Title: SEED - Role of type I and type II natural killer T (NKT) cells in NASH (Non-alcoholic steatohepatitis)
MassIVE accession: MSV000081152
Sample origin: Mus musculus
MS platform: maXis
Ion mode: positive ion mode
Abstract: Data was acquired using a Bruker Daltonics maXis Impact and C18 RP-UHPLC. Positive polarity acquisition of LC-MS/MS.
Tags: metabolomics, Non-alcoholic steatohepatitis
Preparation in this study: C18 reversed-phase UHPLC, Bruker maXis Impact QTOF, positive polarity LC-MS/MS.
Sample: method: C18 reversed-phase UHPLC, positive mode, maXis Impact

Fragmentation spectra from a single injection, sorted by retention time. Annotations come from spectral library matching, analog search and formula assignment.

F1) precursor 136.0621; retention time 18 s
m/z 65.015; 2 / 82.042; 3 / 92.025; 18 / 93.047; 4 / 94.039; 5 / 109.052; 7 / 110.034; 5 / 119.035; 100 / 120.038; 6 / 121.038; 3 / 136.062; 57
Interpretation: Putatively Adenine (C5H5N5, [M+H]+): Nc1nc[nH]c2ncnc1-2. (Imidazopyrimidines)

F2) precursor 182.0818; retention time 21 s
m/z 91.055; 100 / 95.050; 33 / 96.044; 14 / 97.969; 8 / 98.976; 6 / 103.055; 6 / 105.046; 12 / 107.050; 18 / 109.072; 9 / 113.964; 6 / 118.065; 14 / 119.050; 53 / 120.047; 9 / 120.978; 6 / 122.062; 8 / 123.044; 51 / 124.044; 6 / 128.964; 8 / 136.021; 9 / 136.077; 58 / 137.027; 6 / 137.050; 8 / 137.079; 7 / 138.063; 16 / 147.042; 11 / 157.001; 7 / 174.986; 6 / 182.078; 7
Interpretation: [M+H]+ of C9H11NO3. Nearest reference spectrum Tyrosine, NC(Cc1ccc(O)cc1)C(=O)O; the fit is partial, so an isomer is as likely. (Organic acids and derivatives / Carboxylic acids and derivatives)

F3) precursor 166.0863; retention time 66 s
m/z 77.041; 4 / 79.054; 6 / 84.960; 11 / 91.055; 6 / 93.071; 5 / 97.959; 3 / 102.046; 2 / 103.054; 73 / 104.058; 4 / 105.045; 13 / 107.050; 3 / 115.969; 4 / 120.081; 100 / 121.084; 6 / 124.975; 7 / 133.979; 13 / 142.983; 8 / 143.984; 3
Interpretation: [M+H]+ of C9H11NO2: Phenylalanine, NC(Cc1ccccc1)C(=O)O. Class: Carboxylic acids and derivatives.
Candidates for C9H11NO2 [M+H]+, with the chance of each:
  Phenylalanine, NC(Cc1ccccc1)C(=O)O 0.91
  something else 0.09

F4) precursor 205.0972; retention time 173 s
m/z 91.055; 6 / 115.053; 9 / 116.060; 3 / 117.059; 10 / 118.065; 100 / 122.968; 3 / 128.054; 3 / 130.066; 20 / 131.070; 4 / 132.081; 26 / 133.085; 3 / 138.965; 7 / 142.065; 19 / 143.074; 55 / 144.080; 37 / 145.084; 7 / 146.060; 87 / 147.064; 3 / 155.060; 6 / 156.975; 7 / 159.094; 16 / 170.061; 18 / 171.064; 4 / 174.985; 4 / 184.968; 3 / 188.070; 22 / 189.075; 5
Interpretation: Neutral formula C11H12N2O2 ([M+H]+); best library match Tryptophan, SMILES NC(Cc1c[nH]c2ccccc12)C(=O)O. Belongs to Indoles and derivatives.

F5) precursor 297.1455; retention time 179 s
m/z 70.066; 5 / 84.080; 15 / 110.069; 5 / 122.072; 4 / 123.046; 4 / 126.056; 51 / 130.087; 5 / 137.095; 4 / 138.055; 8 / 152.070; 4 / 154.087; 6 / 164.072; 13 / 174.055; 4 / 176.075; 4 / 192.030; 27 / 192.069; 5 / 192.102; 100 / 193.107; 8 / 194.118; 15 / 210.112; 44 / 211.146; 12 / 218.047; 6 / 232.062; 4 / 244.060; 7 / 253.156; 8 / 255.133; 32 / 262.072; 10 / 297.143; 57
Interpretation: Likely formula C14H20N2O5 ([M+H]+, ion C14H21N2O5+). Class: Carboxylic acids and derivatives.
Candidates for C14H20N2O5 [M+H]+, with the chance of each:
  CC(=O)NC(CCCCn1cc(O)c(=O)cc1C)C(=O)O (in silico) 0.07
  CC(=O)NC(CCCCn1ccc(=O)c(O)c1C)C(=O)O (in silico) 0.05
  CC(=O)NC(CCCCNCC(=O)c1ccco1)C(=O)O (in silico) 0.04
  something else 0.84

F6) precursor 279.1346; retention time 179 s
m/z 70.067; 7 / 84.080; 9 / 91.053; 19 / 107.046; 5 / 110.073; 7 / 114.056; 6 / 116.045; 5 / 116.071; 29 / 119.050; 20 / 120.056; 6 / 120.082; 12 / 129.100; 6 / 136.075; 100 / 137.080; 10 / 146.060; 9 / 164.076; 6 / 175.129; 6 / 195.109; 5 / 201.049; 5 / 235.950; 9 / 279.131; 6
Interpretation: Tentative: tyrosyl-proline (C14H18N2O4, [M+H]+), NC(Cc1ccc(O)cc1)C(=O)N1CCCC1C(=O)O, or a close isomer.

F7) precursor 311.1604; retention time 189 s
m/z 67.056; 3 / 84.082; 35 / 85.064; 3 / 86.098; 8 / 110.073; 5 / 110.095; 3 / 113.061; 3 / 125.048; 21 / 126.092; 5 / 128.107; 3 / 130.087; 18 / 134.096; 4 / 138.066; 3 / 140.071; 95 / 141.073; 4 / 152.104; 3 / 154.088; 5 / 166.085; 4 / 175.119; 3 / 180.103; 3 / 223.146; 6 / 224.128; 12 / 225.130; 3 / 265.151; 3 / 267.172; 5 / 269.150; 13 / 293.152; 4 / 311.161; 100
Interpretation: Likely formula C15H22N2O5 ([M+H]+, ion C15H23N2O5+). Class: Carboxylic acids and derivatives.
Candidates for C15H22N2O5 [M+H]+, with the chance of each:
  COc1cn(CCCCC(NC(C)=O)C(=O)O)c(C)cc1=O (in silico) 0.07
  CCc1c(O)c(=O)ccn1CCCCC(NC(C)=O)C(=O)O (in silico) 0.03
  something else 0.90

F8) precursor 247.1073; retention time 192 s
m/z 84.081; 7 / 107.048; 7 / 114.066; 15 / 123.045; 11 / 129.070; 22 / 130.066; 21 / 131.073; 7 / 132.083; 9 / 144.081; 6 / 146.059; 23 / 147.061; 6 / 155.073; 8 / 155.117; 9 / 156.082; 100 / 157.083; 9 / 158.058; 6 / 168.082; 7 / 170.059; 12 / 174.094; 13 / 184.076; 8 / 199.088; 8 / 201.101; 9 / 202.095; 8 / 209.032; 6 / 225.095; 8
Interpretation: Likely formula C13H14N2O3 ([M+H]+, ion C13H15N2O3+).
Candidates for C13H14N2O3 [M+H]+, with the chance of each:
  O=C(O)C1Cc2c([nH]c3ccccc23)C(CO)N1 0.38
  3-(2-acetyl-1H-indol-3-yl)-2-aminopropanoic acid, CC(=O)c1[nH]c2ccccc2c1CC(N)C(=O)O 0.04
  3-(3-acetylindol-3-yl)-2-aminopropanoic acid, CC(=O)C1(CC(N)C(=O)O)C=Nc2ccccc21 0.03
  something else 0.55

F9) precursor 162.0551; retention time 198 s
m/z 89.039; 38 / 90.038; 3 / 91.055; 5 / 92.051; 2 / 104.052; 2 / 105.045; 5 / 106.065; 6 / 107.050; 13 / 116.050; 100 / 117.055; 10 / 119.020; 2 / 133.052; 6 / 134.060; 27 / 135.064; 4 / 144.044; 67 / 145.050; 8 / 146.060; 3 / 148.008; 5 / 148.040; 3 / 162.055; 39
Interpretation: Ion formula C9H8NO2+; adduct and structure open. Class: Quinolines and derivatives.

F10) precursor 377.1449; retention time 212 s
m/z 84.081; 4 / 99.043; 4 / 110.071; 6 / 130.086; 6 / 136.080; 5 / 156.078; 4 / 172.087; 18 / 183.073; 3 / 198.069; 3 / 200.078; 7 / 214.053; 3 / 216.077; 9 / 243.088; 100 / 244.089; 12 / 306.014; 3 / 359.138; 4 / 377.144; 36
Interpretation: [M+H]+ of C17H20N4O6. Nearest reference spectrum Riboflavin, Cc1cc2nc3c(=O)[nH]c(=O)nc-3n(CC(O)C(O)C(O)CO)c2cc1C; the fit is partial, so an isomer is as likely. (Organoheterocyclic compounds > Pteridines and derivatives)

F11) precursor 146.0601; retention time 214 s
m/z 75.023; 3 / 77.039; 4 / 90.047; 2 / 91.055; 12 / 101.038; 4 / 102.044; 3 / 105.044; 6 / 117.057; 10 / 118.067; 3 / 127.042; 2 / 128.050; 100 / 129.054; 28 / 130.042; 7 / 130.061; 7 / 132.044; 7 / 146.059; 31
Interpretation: Ion formula C9H8NO+; adduct and structure open. Class: Isoquinolines and derivatives.

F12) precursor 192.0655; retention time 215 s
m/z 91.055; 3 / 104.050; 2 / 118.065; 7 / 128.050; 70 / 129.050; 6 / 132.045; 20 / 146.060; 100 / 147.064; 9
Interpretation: Level 2: (2-oxo-2,3-dihydro-1H-indol-3-yl)acetic acid | C10H9NO3 | [M+H]+ | O=C(O)CC1C(O)=Nc2ccccc21 Alternative with the same formula: 2-oxo-1,2,3,4-tetrahydroquinoline-4-carboxylic acid (O=C1CC(C(=O)O)c2ccccc2N1). (Indoles and derivatives)

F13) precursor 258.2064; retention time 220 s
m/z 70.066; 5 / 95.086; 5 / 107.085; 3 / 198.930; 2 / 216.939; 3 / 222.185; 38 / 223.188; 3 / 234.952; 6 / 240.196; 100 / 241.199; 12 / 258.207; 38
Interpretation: Likely formula C14H27NO3 ([M+H]+, ion C14H28NO3+).
Candidates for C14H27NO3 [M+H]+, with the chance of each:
  CC1NC(CCCCCCCC(=O)O)CCC1O 0.21
  something else 0.79

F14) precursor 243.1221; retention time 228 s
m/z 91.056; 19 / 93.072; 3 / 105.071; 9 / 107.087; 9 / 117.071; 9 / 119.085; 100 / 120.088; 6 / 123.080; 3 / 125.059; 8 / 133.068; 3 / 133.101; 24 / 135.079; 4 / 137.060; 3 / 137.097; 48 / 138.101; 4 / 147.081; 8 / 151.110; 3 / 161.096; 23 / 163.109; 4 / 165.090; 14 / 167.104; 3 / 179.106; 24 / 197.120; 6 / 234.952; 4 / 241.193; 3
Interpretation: Likely formula C12H18O5 ([M+H]+, ion C12H19O5+).

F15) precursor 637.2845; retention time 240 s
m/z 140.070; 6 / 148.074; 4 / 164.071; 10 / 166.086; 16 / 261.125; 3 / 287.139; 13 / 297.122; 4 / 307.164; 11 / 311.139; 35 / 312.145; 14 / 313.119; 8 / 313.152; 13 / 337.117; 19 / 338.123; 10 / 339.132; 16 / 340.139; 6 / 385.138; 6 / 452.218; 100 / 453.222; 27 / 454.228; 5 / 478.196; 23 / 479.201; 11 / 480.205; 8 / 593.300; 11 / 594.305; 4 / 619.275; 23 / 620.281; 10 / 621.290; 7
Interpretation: Likely formula C33H40N4O9 ([M+H]+, ion C33H41N4O9+).
Candidates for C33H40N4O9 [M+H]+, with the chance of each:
  CC1=C(CCC(=O)O)C(=Cc2[nH]c(CC3NC(=O)C(C(O)CO)=C3C)c(C)c2CCC(=O)O)N=C1C=C1NC(=O)C(C)=C1CCO (in silico) 0.06
  Cc1c(C=O)[nH]c(Cc2[nH]c3c(c2C)C(=O)C(C(=O)O)C3c2[nH]c(CC3NC(=O)C(CO)C3C)c(C)c2CCC(=O)O)c1CCO (in silico) 0.04
  something else 0.90

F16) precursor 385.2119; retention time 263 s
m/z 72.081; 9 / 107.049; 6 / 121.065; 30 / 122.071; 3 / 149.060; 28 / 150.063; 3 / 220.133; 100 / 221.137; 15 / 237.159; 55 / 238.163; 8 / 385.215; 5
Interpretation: Ion formula C22H29N2O4+; adduct and structure open.

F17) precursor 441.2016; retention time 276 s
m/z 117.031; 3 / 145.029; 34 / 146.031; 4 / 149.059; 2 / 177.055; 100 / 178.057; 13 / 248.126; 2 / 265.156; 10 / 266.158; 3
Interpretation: C24H28N2O6, seen as [M+H]+. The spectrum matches Diferuloyl putrescine, COc1cc(C=CC(=O)NCCCCNC(=O)C=Cc2ccc(O)c(OC)c2)ccc1O (MSI level 2). A positional isomer or stereoisomer could give the same spectrum. Class: Phenols.

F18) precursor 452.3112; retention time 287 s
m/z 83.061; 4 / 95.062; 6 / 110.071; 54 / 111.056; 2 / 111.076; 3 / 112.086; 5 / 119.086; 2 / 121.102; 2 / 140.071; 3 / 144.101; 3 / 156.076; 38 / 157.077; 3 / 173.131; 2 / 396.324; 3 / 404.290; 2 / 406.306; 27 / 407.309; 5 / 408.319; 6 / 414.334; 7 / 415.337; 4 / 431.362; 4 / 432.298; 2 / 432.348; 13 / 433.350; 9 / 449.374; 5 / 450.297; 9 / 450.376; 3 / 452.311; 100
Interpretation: Likely formula C24H41N3O5 ([M+H]+, ion C24H42N3O5+).
Candidates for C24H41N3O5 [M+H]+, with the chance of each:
  O=C(O)CCCCCCCCCCCCCCCCC(=O)NC(Cc1cnc[nH]1)C(=O)O (in silico) 0.21
  something else 0.79

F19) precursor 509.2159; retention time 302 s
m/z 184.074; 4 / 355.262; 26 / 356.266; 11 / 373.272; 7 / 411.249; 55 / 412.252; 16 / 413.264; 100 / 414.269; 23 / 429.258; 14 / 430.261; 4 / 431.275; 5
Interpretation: Ion formula probably C24H38NaO8S+. Class: Steroids and steroid derivatives.
Candidates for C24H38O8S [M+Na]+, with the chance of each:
  CC(CCC(=O)O)C1CCC2C3C(OS(=O)(=O)O)CC4CC(=O)CCC4(C)C3CC(O)C12C 0.35
  something else 0.65

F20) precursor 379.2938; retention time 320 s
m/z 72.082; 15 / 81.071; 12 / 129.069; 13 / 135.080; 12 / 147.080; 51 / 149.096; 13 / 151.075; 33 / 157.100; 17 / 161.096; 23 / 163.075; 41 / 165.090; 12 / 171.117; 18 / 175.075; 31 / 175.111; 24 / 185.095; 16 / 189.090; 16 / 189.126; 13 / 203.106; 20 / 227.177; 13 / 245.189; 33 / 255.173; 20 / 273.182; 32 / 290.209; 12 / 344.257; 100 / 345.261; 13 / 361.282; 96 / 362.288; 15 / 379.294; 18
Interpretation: Ion formula probably C22H39N2O3+.

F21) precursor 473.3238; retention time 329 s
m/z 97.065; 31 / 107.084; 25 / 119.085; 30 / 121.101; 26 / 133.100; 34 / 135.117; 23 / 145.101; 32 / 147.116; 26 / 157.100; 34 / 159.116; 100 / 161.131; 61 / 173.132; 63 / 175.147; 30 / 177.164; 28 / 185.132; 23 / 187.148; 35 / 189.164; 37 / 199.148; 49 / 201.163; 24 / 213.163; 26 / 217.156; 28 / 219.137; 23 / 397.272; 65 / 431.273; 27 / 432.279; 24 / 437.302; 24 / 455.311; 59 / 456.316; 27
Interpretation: Ion formula C29H45O5+; adduct and structure open.

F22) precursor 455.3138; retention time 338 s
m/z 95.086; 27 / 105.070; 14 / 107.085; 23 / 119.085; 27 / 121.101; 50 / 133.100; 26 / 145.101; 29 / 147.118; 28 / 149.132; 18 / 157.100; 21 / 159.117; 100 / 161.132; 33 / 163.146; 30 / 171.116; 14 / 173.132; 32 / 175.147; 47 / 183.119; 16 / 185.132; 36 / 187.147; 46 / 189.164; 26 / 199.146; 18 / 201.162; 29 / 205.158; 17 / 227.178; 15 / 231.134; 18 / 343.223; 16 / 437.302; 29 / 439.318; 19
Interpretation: Ion formula C29H43O4+; adduct and structure open.
